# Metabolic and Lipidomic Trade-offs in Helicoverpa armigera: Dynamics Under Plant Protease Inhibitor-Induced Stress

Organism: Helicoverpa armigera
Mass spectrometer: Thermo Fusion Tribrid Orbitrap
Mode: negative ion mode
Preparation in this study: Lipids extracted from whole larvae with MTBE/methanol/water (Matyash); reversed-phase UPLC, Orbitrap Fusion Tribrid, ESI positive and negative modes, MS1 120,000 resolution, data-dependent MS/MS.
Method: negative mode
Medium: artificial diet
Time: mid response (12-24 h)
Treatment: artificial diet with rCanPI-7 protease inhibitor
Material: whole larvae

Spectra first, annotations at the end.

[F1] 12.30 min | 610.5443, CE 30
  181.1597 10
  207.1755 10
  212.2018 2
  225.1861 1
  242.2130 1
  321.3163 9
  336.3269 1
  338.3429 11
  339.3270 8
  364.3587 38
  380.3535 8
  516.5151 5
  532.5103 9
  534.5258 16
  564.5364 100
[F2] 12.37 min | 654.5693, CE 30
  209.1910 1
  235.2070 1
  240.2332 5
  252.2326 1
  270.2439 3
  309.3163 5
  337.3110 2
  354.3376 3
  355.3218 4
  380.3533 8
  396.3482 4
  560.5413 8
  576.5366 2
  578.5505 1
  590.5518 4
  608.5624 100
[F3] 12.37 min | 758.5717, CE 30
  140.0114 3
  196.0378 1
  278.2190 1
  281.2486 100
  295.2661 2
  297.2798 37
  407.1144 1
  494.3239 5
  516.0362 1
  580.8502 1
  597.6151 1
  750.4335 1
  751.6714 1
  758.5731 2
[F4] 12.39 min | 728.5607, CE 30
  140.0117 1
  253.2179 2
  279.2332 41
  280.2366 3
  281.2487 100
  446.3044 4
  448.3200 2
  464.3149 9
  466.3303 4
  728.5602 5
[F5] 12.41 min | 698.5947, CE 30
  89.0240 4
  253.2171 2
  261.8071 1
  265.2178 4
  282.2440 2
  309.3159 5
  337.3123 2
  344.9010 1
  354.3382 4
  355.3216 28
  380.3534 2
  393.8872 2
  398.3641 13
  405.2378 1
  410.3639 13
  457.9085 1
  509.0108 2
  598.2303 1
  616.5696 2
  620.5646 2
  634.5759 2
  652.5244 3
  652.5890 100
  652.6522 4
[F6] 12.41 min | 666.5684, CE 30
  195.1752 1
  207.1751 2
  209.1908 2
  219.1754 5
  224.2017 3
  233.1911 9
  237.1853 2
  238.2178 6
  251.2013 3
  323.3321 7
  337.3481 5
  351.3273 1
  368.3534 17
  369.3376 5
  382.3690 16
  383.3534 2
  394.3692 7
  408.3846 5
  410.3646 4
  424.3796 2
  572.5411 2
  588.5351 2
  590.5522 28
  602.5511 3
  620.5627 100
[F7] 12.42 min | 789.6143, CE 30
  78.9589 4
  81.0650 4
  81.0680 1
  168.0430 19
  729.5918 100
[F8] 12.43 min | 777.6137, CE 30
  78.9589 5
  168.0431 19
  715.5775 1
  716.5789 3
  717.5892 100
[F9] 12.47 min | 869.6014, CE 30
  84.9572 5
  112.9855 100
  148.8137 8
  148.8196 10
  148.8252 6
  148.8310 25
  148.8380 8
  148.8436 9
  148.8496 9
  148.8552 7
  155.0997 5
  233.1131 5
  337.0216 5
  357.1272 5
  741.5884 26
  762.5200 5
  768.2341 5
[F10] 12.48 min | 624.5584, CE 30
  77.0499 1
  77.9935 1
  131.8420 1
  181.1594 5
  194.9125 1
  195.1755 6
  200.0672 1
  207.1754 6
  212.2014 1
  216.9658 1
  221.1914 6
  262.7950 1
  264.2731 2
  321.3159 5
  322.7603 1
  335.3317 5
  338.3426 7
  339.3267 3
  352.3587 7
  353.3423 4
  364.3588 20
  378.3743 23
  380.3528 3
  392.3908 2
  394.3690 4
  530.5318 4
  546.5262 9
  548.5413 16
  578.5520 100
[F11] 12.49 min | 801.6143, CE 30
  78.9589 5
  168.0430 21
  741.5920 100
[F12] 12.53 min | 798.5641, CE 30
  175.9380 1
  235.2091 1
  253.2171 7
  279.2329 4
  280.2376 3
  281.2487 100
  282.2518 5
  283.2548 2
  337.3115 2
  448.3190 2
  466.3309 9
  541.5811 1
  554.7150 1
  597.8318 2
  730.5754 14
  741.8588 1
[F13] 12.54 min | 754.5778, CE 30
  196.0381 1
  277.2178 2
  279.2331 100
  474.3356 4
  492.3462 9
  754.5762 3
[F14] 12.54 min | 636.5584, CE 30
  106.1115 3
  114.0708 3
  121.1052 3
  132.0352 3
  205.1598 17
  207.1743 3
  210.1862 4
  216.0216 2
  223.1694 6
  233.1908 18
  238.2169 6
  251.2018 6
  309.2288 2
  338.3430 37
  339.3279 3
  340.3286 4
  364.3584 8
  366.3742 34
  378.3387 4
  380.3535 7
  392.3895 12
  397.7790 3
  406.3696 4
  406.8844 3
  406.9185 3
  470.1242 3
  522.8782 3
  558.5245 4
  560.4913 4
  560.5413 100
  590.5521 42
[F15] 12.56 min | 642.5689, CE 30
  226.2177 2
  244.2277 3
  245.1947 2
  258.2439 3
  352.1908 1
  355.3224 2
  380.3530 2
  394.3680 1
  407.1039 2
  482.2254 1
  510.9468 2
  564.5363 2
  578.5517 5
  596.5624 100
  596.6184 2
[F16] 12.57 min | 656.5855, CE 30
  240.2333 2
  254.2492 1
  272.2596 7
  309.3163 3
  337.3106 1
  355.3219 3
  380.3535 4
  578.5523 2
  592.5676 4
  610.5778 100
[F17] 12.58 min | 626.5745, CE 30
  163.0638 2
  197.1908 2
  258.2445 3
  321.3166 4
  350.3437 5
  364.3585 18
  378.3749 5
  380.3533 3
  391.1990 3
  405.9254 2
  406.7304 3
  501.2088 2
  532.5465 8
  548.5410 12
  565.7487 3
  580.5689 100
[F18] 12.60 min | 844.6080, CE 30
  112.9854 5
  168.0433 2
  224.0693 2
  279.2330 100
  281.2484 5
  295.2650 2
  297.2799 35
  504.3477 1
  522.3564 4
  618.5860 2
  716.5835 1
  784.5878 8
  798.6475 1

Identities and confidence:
F1 (610.5443): Composition C37H72NO5-; not identified further. Likely class: Sphingolipids.
Assigned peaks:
m/z 564.5364 C36H70NO3- (loss of CH2O2)
m/z 534.5258 C35H68NO2- (loss of C2H4O3)
m/z 532.5103 C35H66NO2- (loss of C2H6O3)
m/z 516.5151 C35H66NO- (loss of C2H6O4)
m/z 380.3535 C24H46NO2-
m/z 364.3587 C24H46NO-
m/z 339.3270 C22H43O2-
m/z 338.3429 C22H44NO-
m/z 321.3163 C22H41O-
m/z 207.1755 C14H23O-
m/z 181.1597 C12H21O-
F2 (654.5693): Composition C39H76NO6-; not identified further.
Assigned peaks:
m/z 608.5624 C38H74NO4- (loss of CH2O2)
m/z 590.5518 C38H72NO3- (loss of CH2O2 + H2O)
m/z 560.5413 C37H70NO2- (loss of C2H6O4)
m/z 396.3482 C24H46NO3-
m/z 380.3533 C24H46NO2-
m/z 355.3218 C22H43O3-
m/z 309.3163 C21H41O-
m/z 240.2332 C15H30NO-
F3 (758.5717): PE 18:1_19:0, C42H82NO8P, [M-H]-; phosphatidylethanolamine by its class-specific fragments.
Assigned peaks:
m/z 758.5731 precursor
m/z 494.3239 C24H49NO7P-
m/z 297.2798 C19H37O2-
m/z 281.2486 C18H33O2-
F4 (728.5607): C41H79NO7P-; most likely C41H80NO7P as [M-H]-. No structure assigned. Likely class: Glycerophospholipids.
Assigned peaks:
m/z 728.5602 precursor
m/z 464.3149 C23H47NO6P-
m/z 446.3044 C23H45NO5P-
m/z 281.2487 C18H33O2-
m/z 279.2332 C18H31O2-
F5 (698.5947): Composition C41H80NO7-; not identified further. Likely class: Sphingolipids.
Assigned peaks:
m/z 652.5890 C40H78NO5- (loss of CH2O2)
m/z 410.3639 C25H48NO3-
m/z 398.3641 C24H48NO3-
m/z 355.3216 C22H43O3-
m/z 309.3159 C21H41O-
m/z 265.2178 C17H29O2-
m/z 89.0240 C3H5O3-
F6 (666.5684): Composition C40H76NO6-; not identified further.
Assigned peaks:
m/z 620.5627 C39H74NO4- (loss of CH2O2)
m/z 590.5522 C38H72NO3- (loss of C2H4O3)
m/z 408.3846 C26H50NO2-
m/z 394.3692 C25H48NO2-
m/z 382.3690 C24H48NO2-
m/z 369.3376 C23H45O3-
m/z 368.3534 C23H46NO2-
m/z 337.3481 C23H45O-
m/z 323.3321 C22H43O-
m/z 238.2178 C15H28NO-
m/z 233.1911 C16H25O-
m/z 219.1754 C15H23O-
F7 (789.6143): sphingomyelin; SM 37:1;O2; C42H85N2O6P; [M+HCOO]-.
Assigned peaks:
m/z 729.5918 C41H82N2O6P- (loss of C2H4O2)
m/z 168.0430 C4H11NO4P-
m/z 78.9589 O3P-
F8 (777.6137): sphingomyelin; SM 36:0;O2; C41H85N2O6P; [M+HCOO]-.
Assigned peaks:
m/z 717.5892 C40H82N2O6P- (loss of C2H4O2)
m/z 168.0431 C4H11NO4P-
m/z 78.9589 O3P-
F9 (869.6014): Composition C45H87N2NaO10P-; not identified further. This ion alone may not settle the call. Confidence 0.93.
Assigned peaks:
m/z 233.1131 C7H18N2NaO5-
m/z 112.9855 C2H2NaO4-
F10 (624.5584): Composition C38H74NO5-; not identified further.
Assigned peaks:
m/z 578.5520 C37H72NO3- (loss of CH2O2)
m/z 548.5413 C36H70NO2- (loss of C2H4O3)
m/z 546.5262 C36H68NO2- (loss of C2H6O3)
m/z 530.5318 C36H68NO- (loss of C2H6O4)
m/z 394.3690 C25H48NO2-
m/z 378.3743 C25H48NO-
m/z 364.3588 C24H46NO-
m/z 353.3423 C23H45O2-
m/z 352.3587 C23H46NO-
m/z 338.3426 C22H44NO-
m/z 335.3317 C23H43O-
m/z 321.3159 C22H41O-
m/z 221.1914 C15H25O-
m/z 207.1754 C14H23O-
m/z 195.1755 C13H23O-
m/z 181.1594 C12H21O-
F11 (801.6143): C44H86N2O8P-; most likely C43H85N2O6P as [M+HCOO]-. No structure assigned. Confidence 0.99.
Assigned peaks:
m/z 741.5920 C42H82N2O6P- (loss of C2H4O2)
m/z 168.0430 C4H11NO4P-
m/z 78.9589 O3P-
F12 (798.5641): Composition C42H82NNaO9P-; not identified further. This ion alone may not settle the call.
Assigned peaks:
m/z 466.3309 C23H49NO6P-
m/z 281.2487 C18H33O2-
m/z 279.2329 C18H31O2-
m/z 253.2171 C16H29O2-
F13 (754.5778): Lipid PE O-38:3 (C43H82NO7P, [M-H]-); chains and positions are not fixed.
Assigned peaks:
m/z 754.5762 precursor
m/z 492.3462 C25H51NO6P-
m/z 279.2331 C18H31O2-
F14 (636.5584): Composition C39H74NO5-; not identified further.
Assigned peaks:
m/z 590.5521 C38H72NO3- (loss of CH2O2)
m/z 560.5413 C37H70NO2- (loss of C2H4O3)
m/z 392.3895 C26H50NO-
m/z 380.3535 C24H46NO2-
m/z 366.3742 C24H48NO-
m/z 364.3584 C24H46NO-
m/z 338.3430 C22H44NO-
m/z 251.2018 C16H27O2-
m/z 238.2169 C15H28NO-
m/z 233.1908 C16H25O-
m/z 223.1694 C14H23O2-
m/z 210.1862 C13H24NO-
m/z 205.1598 C14H21O-
F15 (642.5689): Composition C38H76NO6-; not identified further. Confidence 1.00.
Assigned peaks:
m/z 596.5624 C37H74NO4- (loss of CH2O2)
m/z 578.5517 C37H72NO3- (loss of CH2O2 + H2O)
F16 (656.5855): Composition C39H78NO6-; not identified further. Confidence 1.00.
Assigned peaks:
m/z 610.5778 C38H76NO4- (loss of CH2O2)
m/z 380.3535 C24H46NO2-
m/z 272.2596 C16H34NO2-
F17 (626.5745): Composition C38H76NO5-; not identified further. Confidence 1.00.
Assigned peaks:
m/z 580.5689 C37H74NO3- (loss of CH2O2)
m/z 548.5410 C36H70NO2- (loss of C2H6O3)
m/z 532.5465 C36H70NO- (loss of C2H6O4)
m/z 378.3749 C25H48NO-
m/z 364.3585 C24H46NO-
m/z 350.3437 C23H44NO-
F18 (844.6080): Level 3: PC 18:2_19:0 | C45H86NO8P | [M+HCOO]-.
Assigned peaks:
m/z 784.5878 C44H83NO8P- (loss of C2H4O2)
m/z 522.3564 C26H53NO7P-
m/z 297.2799 C19H37O2-
m/z 281.2484 C18H33O2-
m/z 279.2330 C18H31O2-
